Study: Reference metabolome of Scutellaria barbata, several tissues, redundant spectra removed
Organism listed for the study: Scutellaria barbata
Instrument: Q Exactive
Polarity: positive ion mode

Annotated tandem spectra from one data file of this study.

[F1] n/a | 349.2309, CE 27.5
(60.0564,19%), (70.0659,56%) C4H8N+, (97.0763,7%) C5H9N2+, (98.9759,5%), (116.0707,18%) C5H10NO2+, (119.0195,7%), (130.0975,11%) C5H12N3O+, (137.0582,4%), (158.0926,6%) C6H12N3O2+ (C6H17N5O2 lost), (175.1191,100%) C6H15N4O2+ (C6H14N4O2 lost), (177.0094,9%), (179.0070,4%), (186.1481,5%), (187.1524,7%), (219.0195,9%), (237.0815,11%), (238.0631,4%), (261.0311,18%), (298.0725,5%), (302.9791,5%), (306.0558,5%), (315.0909,5%)
-> Composition C12H29N8O4+; not identified further.

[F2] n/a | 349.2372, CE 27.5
(55.0551,51%) C4H7+, (67.0550,57%) C5H7+, (69.0707,20%) C5H9+, (79.0549,100%) C6H7+, (81.0705,48%) C6H9+, (83.0498,27%) C5H7O+, (91.0548,40%) C7H7+, (93.0704,63%) C7H9+, (95.0496,20%) C6H7O+, (95.0860,28%) C7H11+, (105.0702,43%) C8H9+, (107.0496,29%) C7H7O+, (107.0859,65%) C8H11+, (109.1014,30%) C8H13+, (119.0857,26%) C9H11+, (121.1014,19%) C9H13+, (131.0856,19%) C10H11+, (133.1012,27%) C10H13+, (145.1012,16%) C11H13+, (149.0960,46%) C10H13O+, (275.2002,40%) C18H27O2+ (C3H6O2 lost), (349.2344,30%) C21H33O4+ (precursor)
-> Composition C21H33O4+; not identified further.
Structure candidates for C21H34O5 [M+H-H2O]+, most likely first: CCC=CCC1C(=O)C=CC1CCCCCCCC(=O)OCC(O)CO 0.38; none of these 0.62

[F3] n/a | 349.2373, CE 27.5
(55.0550,13%) C4H7+, (57.0343,36%) C3H5O+, (67.0550,35%) C5H7+, (79.0549,30%) C6H7+, (81.0705,33%) C6H9+, (91.0547,47%) C7H7+, (93.0704,37%) C7H9+, (95.0496,14%) C6H7O+, (95.0861,23%) C7H11+, (105.0700,29%) C8H9+, (107.0858,21%) C8H11+, (109.0650,14%) C7H9O+, (117.0699,16%) C9H9+, (119.0857,24%) C9H11+, (121.1011,12%) C9H13+, (131.0855,19%) C10H11+, (133.1011,18%) C10H13+, (145.1010,14%) C11H13+, (159.1172,10%) C12H15+ (C9H18O4 lost), (219.1741,100%) C15H23O+ (C6H10O3 lost), (275.2005,16%) C18H27O2+ (C3H6O2 lost), (349.2384,17%) C21H33O4+ (precursor)
-> Composition C21H33O4+; not identified further.

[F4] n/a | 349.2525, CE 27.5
(55.0551,28%) C4H7+, (57.0707,29%) C4H9+, (67.0550,36%) C5H7+, (69.0705,34%) C5H9+, (79.0549,40%) C6H7+, (81.0706,57%) C6H9+, (91.0547,60%) C7H7+, (93.0704,62%) C7H9+, (95.0497,35%) C6H7O+, (95.0861,35%) C7H11+, (105.0701,100%) C8H9+, (107.0859,43%) C8H11+, (109.1017,38%) C8H13+, (119.0857,77%) C9H11+, (121.1015,85%) C9H13+, (123.0805,39%) C8H11O+, (131.0854,39%) C10H11+, (133.1012,57%) C10H13+, (143.0856,27%) C11H11+, (145.1011,54%) C11H13+, (157.1011,31%) C12H13+ (C13H20O lost), (179.1430,49%) C12H19O+ (C13H14 lost)
-> Composition C25H33O+; not identified further.
Structure candidates, most likely first: CC(C=O)=CC=CC=C(C)C=CC=C(C)C=CC1C(C)=CC(O)CC1(C)C as [M+H-H2O]+ 0.09; CC(C=O)=CC=CC=C(C)C=CC=C(C)C=CC1C(C)=CC=CC1(C)C as [M+H]+ (in silico) 0.04; CC(C)=CC=CC(C)=CC=CC(C)=CC=CC=C(C)C=CC=C(C)C=O as [M+H]+ (in silico) 0.03; none of these 0.84

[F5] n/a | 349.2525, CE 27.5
(55.0551,28%) C4H7+, (57.0707,29%) C4H9+, (67.0550,36%) C5H7+, (69.0705,34%) C5H9+, (79.0549,40%) C6H7+, (81.0706,57%) C6H9+, (91.0547,60%) C7H7+, (93.0704,62%) C7H9+, (95.0497,35%) C6H7O+, (95.0861,35%) C7H11+, (105.0701,100%) C8H9+, (107.0859,43%) C8H11+, (109.1017,38%) C8H13+, (119.0857,77%) C9H11+, (121.1015,85%) C9H13+, (123.0805,39%) C8H11O+, (131.0854,39%) C10H11+, (133.1012,57%) C10H13+, (143.0856,27%) C11H11+, (145.1011,54%) C11H13+, (157.1011,31%) C12H13+ (C13H20O lost), (179.1430,49%) C12H19O+ (C13H14 lost)
-> Composition C25H33O+; not identified further.
Structure candidates, most likely first: CC(C=O)=CC=CC=C(C)C=CC=C(C)C=CC1C(C)=CC(O)CC1(C)C as [M+H-H2O]+ 0.09; CC(C=O)=CC=CC=C(C)C=CC=C(C)C=CC1C(C)=CC=CC1(C)C as [M+H]+ (in silico) 0.04; CC(C)=CC=CC(C)=CC=CC(C)=CC=CC=C(C)C=CC=C(C)C=O as [M+H]+ (in silico) 0.03; none of these 0.84

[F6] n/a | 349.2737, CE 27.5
(55.0550,3%), (57.0709,4%) C4H9+, (67.0550,4%), (69.0706,4%), (71.0862,4%) C5H11+, (79.0549,2%), (81.0705,5%) C6H9+, (85.0654,3%), (93.0704,3%), (95.0860,6%) C7H11+, (105.0703,3%), (107.0858,2%), (109.0651,20%) C7H9O+, (123.0806,27%) C8H11O+, (135.0805,4%), (179.1429,100%) C12H19O+ (C10H18O2 lost), (180.1465,3%), (193.1584,2%), (321.0870,2%), (331.2635,4%), (332.0615,4%), (349.2734,79%) C22H37O3+ (precursor)
-> Composition C22H37O3+; not identified further.

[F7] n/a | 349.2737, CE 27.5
(57.0707,8%) C4H9+, (71.0859,2%), (79.0552,2%), (81.0705,7%) C6H9+, (95.0861,6%) C7H11+, (109.0651,23%) C7H9O+, (122.0727,2%), (123.0806,25%) C8H11O+, (135.0805,4%), (179.1430,100%) C12H19O+ (C10H18O2 lost), (180.1467,2%), (263.2169,2%), (264.0000,2%), (321.0860,2%), (331.2628,3%), (332.0609,4%), (349.2737,79%) C22H37O3+ (precursor)
-> Composition C22H37O3+; not identified further.

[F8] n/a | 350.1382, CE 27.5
(108.0810,6%) C7H10N+, (131.0491,3%) C9H7O+, (136.0757,6%) C8H10NO+, (165.0181,2%) C8H5O4+ (C13H15N lost), (176.0702,2%) C10H10NO2+ (C11H10O2 lost), (178.0860,2%) C10H12NO2+ (C11H8O2 lost), (189.0182,4%), (203.0342,5%) C11H7O4+ (C10H13N lost), (204.0654,4%) C11H10NO3+ (C10H10O lost), (207.0282,2%), (218.0452,6%) C11H8NO4+ (C10H12 lost), (218.0808,9%) C12H12NO3+ (C9H8O lost), (221.1537,3%), (228.0651,4%) C13H10NO3+ (C8H10O lost), (246.0759,51%) C13H12NO4+ (C8H8 lost), (247.0802,2%), (264.0863,3%), (266.2112,5%), (293.0799,3%), (307.0962,4%) C19H15O4+ (C2H5N lost), (322.1071,3%) C19H16NO4+ (C2H4 lost), (350.1382,100%) C21H20NO4+ (precursor)
-> Composition C21H20NO4+; not identified further.

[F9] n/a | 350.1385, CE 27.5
(70.0659,2%), (108.0811,5%) C7H10N+, (131.0492,3%) C9H7O+, (136.0757,6%) C8H10NO+, (150.0912,2%), (165.0184,3%) C8H5O4+ (C13H15N lost), (178.0864,2%) C10H12NO2+ (C11H8O2 lost), (189.0181,4%), (203.0341,4%) C11H7O4+ (C10H13N lost), (204.0657,4%) C11H10NO3+ (C10H10O lost), (207.0286,2%), (218.0452,5%) C11H8NO4+ (C10H12 lost), (218.0809,7%) C12H12NO3+ (C9H8O lost), (228.0656,4%) C13H10NO3+ (C8H10O lost), (246.0760,50%) C13H12NO4+ (C8H8 lost), (247.0805,2%), (264.0865,3%), (293.0804,3%) C18H13O4+ (C3H7N lost), (307.0968,3%) C19H15O4+ (C2H5N lost), (321.1116,2%), (322.1065,2%), (350.1384,100%) C21H20NO4+ (precursor)
-> Composition C21H20NO4+; not identified further.

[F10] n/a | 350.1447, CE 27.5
(70.0659,42%), (84.0816,12%), (85.0294,18%) C4H5O2+, (97.0290,14%) C5H5O2+, (98.9761,11%), (111.0446,42%) C6H7O2+, (120.0817,10%), (127.0393,11%) C6H7O3+, (133.1032,10%), (139.0387,100%) C7H7O3+, (147.0449,15%) C9H7O2+, (148.0279,12%), (171.0652,97%) C8H11O4+ (C6H13NO5 lost), (218.0495,13%), (232.8803,11%), (236.0592,14%), (249.2145,10%), (259.8622,11%), (261.0554,21%), (292.7361,10%)
-> Composition C14H24NO9+; not identified further.

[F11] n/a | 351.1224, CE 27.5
(81.0705,14%) C6H9+, (127.0154,6%), (137.0598,24%) C8H9O2+, (202.0774,7%), (219.0804,9%) C16H11O+ (C5H8O4 lost), (230.0723,7%), (231.0802,13%) C17H11O+ (C4H8O4 lost), (247.0750,10%) C17H11O2+ (C4H8O3 lost), (248.0831,10%) C17H12O2+•, (259.0755,9%) C18H11O2+ (C3H8O3 lost), (273.0909,18%) C19H13O2+ (C2H6O3 lost), (275.0710,7%) C18H11O3+ (C3H8O2 lost), (276.0779,19%) C18H12O3+•, (289.0862,9%) C19H13O3+ (C2H6O2 lost), (290.0935,14%) C19H14O3+•, (291.1015,13%) C19H15O3+ (C2H4O2 lost), (301.0862,8%) C20H13O3+ (CH6O2 lost), (304.0729,15%) C19H12O4+•, (305.0800,10%), (319.0963,100%) C20H15O4+ (CH4O lost), (320.1025,18%), (351.1228,29%) C21H19O5+ (precursor)
-> Composition C21H19O5+; not identified further.

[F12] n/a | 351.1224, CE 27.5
(132.1021,12%), (219.0800,10%) C16H11O+ (C5H8O4 lost), (230.0734,9%), (231.0804,15%) C17H11O+ (C4H8O4 lost), (247.0751,13%) C17H11O2+ (C4H8O3 lost), (248.0828,13%) C17H12O2+•, (258.2425,12%), (259.0753,11%) C18H11O2+ (C3H8O3 lost), (261.0547,13%) C17H9O3+ (C4H10O2 lost), (273.0906,21%) C19H13O2+ (C2H6O3 lost), (275.0704,8%) C18H11O3+ (C3H8O2 lost), (276.0782,39%) C18H12O3+•, (277.0852,10%), (289.0857,11%) C19H13O3+ (C2H6O2 lost), (290.0932,17%) C19H14O3+•, (291.1013,18%) C19H15O3+ (C2H4O2 lost), (301.0855,10%) C20H13O3+ (CH6O2 lost), (304.0726,19%) C19H12O4+•, (305.0797,10%), (319.0964,100%) C20H15O4+ (CH4O lost), (320.1027,21%), (351.1224,48%) C21H19O5+ (precursor)
-> Composition C21H19O5+; not identified further.

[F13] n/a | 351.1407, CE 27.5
(56.0503,2%), (84.0814,100%) C5H10N+, (85.0848,2%), (101.0424,31%) C5H9S+, (127.0577,3%), (130.0863,8%) C6H12NO2+, (147.1129,2%), (177.0401,23%) C7H13OS2+ (C7H14N2O3 lost), (205.0348,6%) C8H13O2S2+ (C6H14N2O2 lost), (270.0982,2%), (288.1084,28%) C13H22NO2S2+ (CH5NO2 lost), (351.1405,55%) C14H27N2O4S2+ (precursor)
-> C14H27N2O4S2+; most likely C14H26N2O4S2 as [M+H]+. No structure assigned.

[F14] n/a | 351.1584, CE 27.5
(55.0551,55%) C4H7+, (56.0503,2%), (58.9958,5%) C2H3S+, (83.0861,100%) C6H11+, (84.0450,42%) C4H6NO+, (86.9903,4%) C3H3OS+, (101.0965,21%) C6H13O+, (105.0008,8%) C3H5O2S+, (122.0271,3%), (130.0499,6%) C5H8NO3+, (142.0322,5%) C6H8NOS+, (159.0840,6%) C8H15OS+ (C6H12N2O5 lost), (187.0787,2%), (188.0377,2%), (205.0892,65%) C9H17O3S+ (C5H10N2O3 lost), (206.0924,3%), (222.1158,20%) C9H20NO3S+ (C5H7NO3 lost), (288.1268,3%), (334.1324,2%), (351.1585,9%) C14H27N2O6S+ (precursor)
-> C14H27N2O6S+; most likely C14H26N2O6S as [M+H]+. No structure assigned.

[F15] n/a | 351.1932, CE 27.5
(67.0549,43%) C5H7+, (69.1002,28%), (79.0549,39%) C6H7+, (81.0705,100%) C6H9+, (91.0548,37%) C7H7+, (93.0703,59%) C7H9+, (95.0860,55%) C7H11+, (105.0702,58%) C8H9+, (107.0859,48%) C8H11+, (109.1016,26%) C8H13+, (119.0859,45%) C9H11+, (121.1011,30%) C9H13+, (131.0857,34%) C10H11+, (133.1010,40%) C10H13+, (135.1167,25%) C10H15+, (137.0600,40%) C8H9O2+, (145.1010,35%) C11H13+, (147.1168,35%) C11H15+, (157.1010,28%) C12H13+ (C9H15NaO3 lost), (159.1166,36%) C12H15+ (C9H13NaO3 lost), (171.1170,31%) C13H15+ (C8H13NaO3 lost), (199.1480,25%) C15H19+ (C6H9NaO3 lost)
-> Formula only (level 4): C21H28O3, [M+Na]+.

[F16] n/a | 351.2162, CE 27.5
(55.0187,8%) C3H3O+, (55.0551,11%) C4H7+, (56.9656,8%), (67.0550,20%) C5H7+, (79.0549,15%) C6H7+, (81.0705,45%) C6H9+, (91.0548,9%) C7H7+, (93.0704,13%) C7H9+, (95.0860,14%) C7H11+, (105.0701,10%) C8H9+, (107.0860,11%) C8H11+, (109.0651,11%) C7H9O+, (111.0444,14%) C6H7O2+, (119.0859,9%) C9H11+, (121.1015,7%) C9H13+, (133.1013,9%) C10H13+, (137.0597,100%) C8H9O2+, (147.1167,9%) C11H15+, (231.1745,10%) C16H23O+ (C4H8O4 lost), (249.1847,10%) C16H25O2+ (C4H6O3 lost), (277.1783,36%), (333.1732,10%)
-> Composition C20H31O5+; not identified further.

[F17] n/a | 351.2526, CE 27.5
(55.0550,26%) C4H7+, (67.0550,46%) C5H7+, (79.0548,75%) C6H7+, (81.0705,86%) C6H9+, (91.0547,58%) C7H7+, (93.0703,96%) C7H9+, (95.0859,48%) C7H11+, (105.0702,65%) C8H9+, (107.0859,56%) C8H11+, (119.0857,58%) C9H11+, (121.1013,44%) C9H13+, (133.1011,52%) C10H13+, (135.1168,45%) C10H15+, (137.0596,88%) C8H9O2+, (145.1012,26%) C11H13+, (147.1166,55%) C11H15+, (149.1324,30%) C11H17+, (161.1324,39%) C12H17+ (C9H18O4 lost), (241.1949,42%) C18H25+ (C3H10O4 lost), (259.2055,100%) C18H27O+ (C3H8O3 lost), (277.1798,38%) C17H25O3+ (C4H10O lost), (351.2534,73%) C21H35O4+ (precursor)
-> Composition C21H35O4+; not identified further.

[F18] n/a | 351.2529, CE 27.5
(55.0551,30%) C4H7+, (67.0550,75%) C5H7+, (69.0707,21%) C5H9+, (71.0863,52%) C5H11+, (79.0549,55%) C6H7+, (81.0705,67%) C6H9+, (91.0548,41%) C7H7+, (93.0704,70%) C7H9+, (95.0860,45%) C7H11+, (99.0809,40%) C6H11O+, (105.0702,26%) C8H9+, (107.0859,41%) C8H11+, (109.1016,26%) C8H13+, (119.0857,24%) C9H11+, (121.1015,31%) C9H13+, (133.1012,21%) C10H13+, (135.1169,39%) C10H15+, (151.1120,21%) C10H15O+, (179.1431,100%) C12H19O+ (C9H16O3 lost), (219.0404,21%), (277.2163,40%) C18H29O2+ (C3H6O2 lost), (351.2518,40%) C21H35O4+ (precursor)
-> Composition C21H35O4+; not identified further.

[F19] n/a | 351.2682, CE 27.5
(67.0550,22%) C5H7+, (79.0548,25%) C6H7+, (81.0705,63%) C6H9+, (91.0547,25%) C7H7+, (93.0704,50%) C7H9+, (95.0860,40%) C7H11+, (105.0702,47%) C8H9+, (107.0858,38%) C8H11+, (109.1014,17%) C8H13+, (119.0857,60%) C9H11+, (121.1014,31%) C9H13+, (131.0856,21%) C10H11+, (133.1011,22%) C10H13+, (135.1168,17%) C10H15+, (143.0856,19%) C11H11+, (145.1012,37%) C11H13+, (147.1167,21%) C11H15+, (157.1011,24%) C12H13+ (C13H22O lost), (159.1168,30%) C12H15+ (C13H20O lost), (171.1167,18%) C13H15+ (C12H20O lost), (333.2569,21%), (351.2682,100%) C25H35O+ (precursor)
-> Composition C25H35O+; not identified further.

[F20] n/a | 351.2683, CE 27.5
(67.0550,16%) C5H7+, (79.0549,20%) C6H7+, (81.0705,48%) C6H9+, (91.0547,22%) C7H7+, (93.0704,36%) C7H9+, (95.0861,32%) C7H11+, (105.0703,43%) C8H9+, (107.0859,30%) C8H11+, (109.1015,14%) C8H13+, (119.0857,51%) C9H11+, (121.1013,21%) C9H13+, (131.0856,20%) C10H11+, (133.1012,19%) C10H13+, (143.0856,20%) C11H11+, (145.1012,34%) C11H13+, (147.1167,19%) C11H15+, (157.1012,21%) C12H13+ (C13H22O lost), (159.1168,26%) C12H15+ (C13H20O lost), (171.1169,17%) C13H15+ (C12H20O lost), (173.1326,15%) C13H17+ (C12H18O lost), (199.1487,15%) C15H19+ (C10H16O lost), (351.2680,100%) C25H35O+ (precursor)
-> Composition C25H35O+; not identified further. Likely class: Prenol lipids.

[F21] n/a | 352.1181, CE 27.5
(108.0810,3%), (134.0603,2%), (136.0757,24%) C8H10NO+, (147.0440,5%) C9H7O2+, (162.0549,9%) C9H8NO2+ (C11H10O3 lost), (176.0702,2%), (190.0498,3%), (203.0339,4%), (204.0294,4%) C10H6NO4+ (C10H12O lost), (204.0656,25%) C11H10NO3+ (C9H8O2 lost), (214.0497,3%), (215.0342,2%), (222.0755,4%), (232.0604,100%) C12H10NO4+ (C8H8O lost), (233.0640,4%), (250.0711,7%) C12H12NO5+ (C8H6 lost), (310.1077,2%), (352.1178,65%) C20H18NO5+ (precursor)
-> C20H18NO5+; most likely C20H17NO5 as [M+H]+. No structure assigned.

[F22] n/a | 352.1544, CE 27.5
(95.0496,5%) C6H7O+, (96.0449,100%) C5H6NO+, (123.0442,17%) C7H7O2+, (144.0571,2%), (172.0522,2%), (187.0753,4%), (215.0702,10%) C13H11O3+ (C8H11NO lost), (257.1171,8%) C16H17O3+ (C5H5NO lost)
-> Ion formula probably C21H22NO4+.

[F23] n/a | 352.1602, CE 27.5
(55.0186,10%) C3H3O+, (61.0292,9%) C2H5O2+, (69.0343,39%) C4H5O+, (69.0706,85%) C5H9+, (72.0816,14%), (73.0291,8%) C3H5O2+, (81.0341,30%) C5H5O+, (85.0290,100%) C4H5O2+, (87.0082,52%) C3H3O3+, (97.0289,62%) C5H5O2+, (98.9759,11%), (99.0446,18%) C5H7O2+, (105.0186,83%) C3H5O4+, (109.0288,24%) C6H5O2+, (121.0288,9%) C7H5O2+, (124.0392,10%), (127.0391,94%) C6H7O3+, (131.1292,11%), (145.0495,63%) C6H9O4+, (159.0286,18%) C6H7O5+ (C8H19NO4 lost), (231.0500,24%), (249.0607,10%) C9H13O8+ (C5H13NO lost)
-> C14H26NO9+; most likely C14H22O9 as [M+NH4]+. No structure assigned.
Structure candidates for C14H22O9 [M+NH4]+, most likely first: CC(C)=CCOC1OC(COC(=O)CC(=O)O)C(O)C(O)C1O (in silico) 0.10; C=CC(C)(C)OC1OC(COC(=O)CC(=O)O)C(O)C(O)C1O (in silico) 0.04; none of these 0.86

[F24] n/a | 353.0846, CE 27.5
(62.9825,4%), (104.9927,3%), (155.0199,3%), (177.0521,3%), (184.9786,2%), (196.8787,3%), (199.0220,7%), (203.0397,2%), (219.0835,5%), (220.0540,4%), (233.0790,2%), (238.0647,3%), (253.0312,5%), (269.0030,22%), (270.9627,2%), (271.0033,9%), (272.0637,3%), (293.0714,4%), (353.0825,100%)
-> Unknown.

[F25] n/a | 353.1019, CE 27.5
(59.0500,4%), (79.0550,5%) C6H7+, (105.0703,7%) C8H9+, (117.0701,3%), (123.0806,6%) C8H11O+, (133.0649,73%) C9H9O+, (135.0440,3%), (137.0234,39%) C7H5O3+, (142.0417,3%), (157.0648,100%) C11H9O+ (C9H8O5 lost), (158.0685,4%), (161.0235,7%) C9H5O3+ (C11H12O3 lost), (201.0546,6%) C12H9O3+ (C8H8O3 lost), (219.0649,7%) C12H11O4+ (C8H6O2 lost), (307.0602,3%), (307.0962,4%), (323.0544,5%) C18H11O6+ (C2H6 lost), (324.0628,31%) C18H12O6+•, (325.0702,16%) C18H13O6+ (C2H4 lost), (335.0911,42%) C20H15O5+ (H2O lost), (336.0934,3%), (353.1018,93%) C20H17O6+ (precursor)
-> Composition C20H17O6+; not identified further.
